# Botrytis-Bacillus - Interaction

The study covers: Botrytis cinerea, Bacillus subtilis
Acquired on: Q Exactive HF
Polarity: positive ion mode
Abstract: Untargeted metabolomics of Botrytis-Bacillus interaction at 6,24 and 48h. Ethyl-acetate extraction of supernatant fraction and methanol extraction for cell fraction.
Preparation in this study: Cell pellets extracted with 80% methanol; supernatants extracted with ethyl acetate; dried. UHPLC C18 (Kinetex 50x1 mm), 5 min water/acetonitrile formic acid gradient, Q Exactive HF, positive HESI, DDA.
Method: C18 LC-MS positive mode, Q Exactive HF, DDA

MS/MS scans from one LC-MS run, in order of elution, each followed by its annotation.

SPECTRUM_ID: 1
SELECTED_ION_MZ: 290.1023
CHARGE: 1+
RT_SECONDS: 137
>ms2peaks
164.071,1000 [C9H10NO2+]
290.103,794 [C15H16NO5+ (precursor)]
232.097,313 [C13H14NO3+ loss of C2H2O2]
244.098,278 [C14H14NO3+ loss of CH2O2]
186.091,264
165.055,227 [C9H9O3+]
190.087,165 [C11H12NO2+]
272.092,161 [C15H14NO4+ loss of H2O]
123.044,123 [C7H7O2+]
147.044,108 [C9H7O2+]
//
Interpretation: Ion formula C15H16NO5+; adduct and structure open.

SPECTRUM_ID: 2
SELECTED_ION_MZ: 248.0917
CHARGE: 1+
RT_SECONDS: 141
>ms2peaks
248.092,1000 [C13H14NO4+ (precursor)]
206.081,373 [C11H12NO3+ loss of C2H2O]
202.087,305 [C12H12NO2+ loss of CH2O2]
230.079,207
160.076,97 [C10H10NO+ loss of C3H4O3]
243.044,96
174.092,79 [C11H12NO+ loss of C2H2O3]
118.065,79 [C8H8N+]
144.044,78 [C9H6NO+]
188.107,68
//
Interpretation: Ion formula C13H14NO4+; adduct and structure open.

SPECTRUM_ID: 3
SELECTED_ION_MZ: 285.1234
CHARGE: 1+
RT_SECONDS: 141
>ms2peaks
267.113,1000 [C16H15N2O2+ loss of H2O]
223.087,355 [C14H11N2O+ loss of C2H6O2]
154.050,322 [C7H8NO3+]
126.055,309 [C6H8NO2+]
86.097,290
239.139,221
144.066,206 [C6H10NO3+]
171.077,195 [C7H11N2O3+]
249.102,115 [C16H13N2O+ loss of 2 H2O]
211.085,89
//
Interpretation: C16H17N2O3+; most likely C16H16N2O3 as [M+H]+. No structure assigned.
Structure candidates for C16H16N2O3 [M+H]+, most likely first: Fusarindole D, O=C(CCC(O)CO)c1nccc2c1[nH]c1ccccc12: 0.24 | Fusarindole E, O=C(c1nccc2c1[nH]c1ccccc12)C(O)CCCO: 0.06 | O=C(CCCC(O)O)c1nccc2c1[nH]c1ccccc12 (in silico): 0.04 | O=C(CCCCO)c1nccc2c1[nH]c1ccc(O)cc12: 0.04 | other: 0.62

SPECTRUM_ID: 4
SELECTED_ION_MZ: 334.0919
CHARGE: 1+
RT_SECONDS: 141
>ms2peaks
219.089,1000 [C12H13NO3+•]
290.102,845 [C15H16NO5+ loss of CO2]
218.081,308 [C12H12NO3+]
219.278,301
229.074,300 [C13H11NO3+•]
173.084,219 [C11H11NO+•]
334.092,161 [C16H16NO7+ (precursor)]
188.071,143 [C11H10NO2+]
244.097,142 [C14H14NO3+ loss of C2H2O4]
185.084,139 [C12H11NO+•]
//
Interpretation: Ion formula C16H16NO7+; adduct and structure open. Another ion of the same compound would help confirm this.

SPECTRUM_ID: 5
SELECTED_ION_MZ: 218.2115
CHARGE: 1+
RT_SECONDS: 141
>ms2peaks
218.212,1000 [C12H28NO2+ (precursor)]
88.076,133
200.201,93 [C12H26NO+ loss of H2O]
106.086,90
179.058,59
70.066,59
147.068,51
57.071,35 [C4H9+]
190.086,32
102.092,29
//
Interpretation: Ion formula C12H28NO2+; adduct and structure open.

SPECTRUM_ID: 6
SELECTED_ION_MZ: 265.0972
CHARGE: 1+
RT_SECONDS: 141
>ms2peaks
265.097,1000 [C16H13N2O2+ (precursor)]
206.084,191 [C14H10N2+•]
247.086,148 [C16H11N2O+ loss of H2O]
207.092,42 [C14H11N2+ loss of C2H2O2]
219.092,28 [C15H11N2+ loss of CH2O2]
235.087,27 [C15H11N2O+ loss of CH2O]
185.071,15 [C11H9N2O+ loss of C5H4O]
248.094,6
//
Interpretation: Ion formula C16H13N2O2+; adduct and structure open.

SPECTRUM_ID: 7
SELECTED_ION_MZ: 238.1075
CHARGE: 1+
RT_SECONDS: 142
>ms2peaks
192.102,1000 [C11H14NO2+ loss of CH2O2]
220.097,531 [C12H14NO3+ loss of H2O]
125.060,505 [C7H9O2+]
120.081,303 [C8H10N+]
124.076,190 [C7H10NO+]
152.071,181 [C8H10NO2+ loss of C4H6O2]
174.091,143 [C11H12NO+ loss of CH2O2 + H2O]
136.075,143 [C8H10NO+]
150.091,143 [C9H12NO+ loss of C3H4O3]
238.107,138 [C12H16NO4+ (precursor)]
//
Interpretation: Ion formula C12H16NO4+; adduct and structure open.

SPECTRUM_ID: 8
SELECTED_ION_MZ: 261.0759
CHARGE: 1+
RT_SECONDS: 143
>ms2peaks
139.039,1000 [C7H7O3+]
121.029,917 [C7H5O2+]
215.070,584 [C13H11O3+ loss of CH2O2]
159.081,507 [C11H11O+]
187.075,383 [C12H11O2+ loss of C2H2O3]
171.081,332 [C12H11O+ loss of C2H2O4]
169.065,226 [C12H9O+ loss of C2H4O4]
107.049,188 [C7H7O+]
197.059,167 [C13H9O2+ loss of CH2O2 + H2O]
136.075,143
//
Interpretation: C14H13O5+; most likely C14H12O5 as [M+H]+. No structure assigned.

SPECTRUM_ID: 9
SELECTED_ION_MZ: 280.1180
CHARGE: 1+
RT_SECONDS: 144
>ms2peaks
144.066,1000 [C6H10NO3+]
98.060,432 [C5H8NO+]
91.055,316 [C7H7+]
116.071,109 [C5H10NO2+]
162.076,99 [C6H12NO4+]
234.134,49
218.852,32
206.137,28
120.081,26
216.102,20
//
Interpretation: C14H18NO5+; most likely C14H17NO5 as [M+H]+. No structure assigned.
Structure candidates for C14H17NO5 [M+H]+, most likely first: 2-[(2-phenylacetyl)amino]hexanedioic acid, O=C(O)CCCC(NC(=O)Cc1ccccc1)C(=O)O: 0.16 | 5-[[(1S)-1-carboxy-2-phenylethyl]amino]-5-oxopentanoic acid, O=C(O)CCCC(=O)NC(Cc1ccccc1)C(=O)O: 0.03 | other: 0.81

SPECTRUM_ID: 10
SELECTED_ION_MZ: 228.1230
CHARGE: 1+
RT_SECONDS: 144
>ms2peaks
114.055,1000 [C5H8NO2+]
86.097,349 [C5H12N+]
69.070,323 [C5H9+]
182.117,309 [C10H16NO2+ loss of CH2O2]
182.097,104
115.039,59 [C5H7O3+]
86.060,53 [C4H8NO+]
69.034,36
87.044,32
126.055,32
//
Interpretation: Ion formula C11H18NO4+; adduct and structure open.
Structure candidates, most likely first: CCC(C)C(C(=O)O)N1C(=O)CC(C)C1=O as [M+H]+: 0.06 | CCC(C)C(NC(=O)C(C)CC(=O)O)C(=O)O as [M+H-H2O]+ (in silico): 0.04 | other: 0.90

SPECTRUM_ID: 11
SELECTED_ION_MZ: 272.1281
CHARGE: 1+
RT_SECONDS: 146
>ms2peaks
226.123,1000 [C15H16NO+ loss of CH2O2]
254.117,431
272.127,193 [C16H18NO3+ (precursor)]
198.092,145 [C13H12NO+ loss of C3H6O2]
244.096,102
226.085,65
208.096,63 [C11H14NO3+ loss of C5H4]
254.087,34
180.101,28
95.050,27
//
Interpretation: C16H18NO3+; most likely C16H17NO3 as [M+H]+. No structure assigned.
Structure candidates for C16H17NO3 [M+H]+, most likely first: 2-[1-ethyl-6-(4-methylphenyl)-2-oxo-3-pyridinyl]acetic acid, CCn1c(-c2ccc(C)cc2)ccc(CC(=O)O)c1=O: 0.09 | O=C(O)C1(c2ccc3[nH]c4c(c3c2)COCC4)CCC1: 0.03 | other: 0.88

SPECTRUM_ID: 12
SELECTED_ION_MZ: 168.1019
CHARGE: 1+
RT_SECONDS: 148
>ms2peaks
114.055,1000 [C5H8NO2+ loss of C4H6]
168.102,499 [C9H14NO2+ (precursor)]
72.081,221 [C4H10N+ loss of C5H4O2]
69.034,151 [C4H5O+ loss of C5H9NO]
55.055,148 [C4H7+]
98.060,113 [C5H8NO+ loss of C4H6O]
86.061,94 [C4H8NO+ loss of C5H6O]
140.107,73 [C8H14NO+ loss of CO]
150.055,71
126.055,53 [C6H8NO2+ loss of C3H6]
//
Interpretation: Ion formula C9H14NO2+; adduct and structure open.
Structure candidates for C9H15NO3 [M+H-H2O]+, most likely first: 1-(2-hydroxybutyl)-3-methylpyrrolidine-2,5-dione, CCC(O)CN1C(=O)CC(C)C1=O: 0.13 | CC1CC(=O)N(C(C)(C)CO)C1=O: 0.03 | other: 0.84
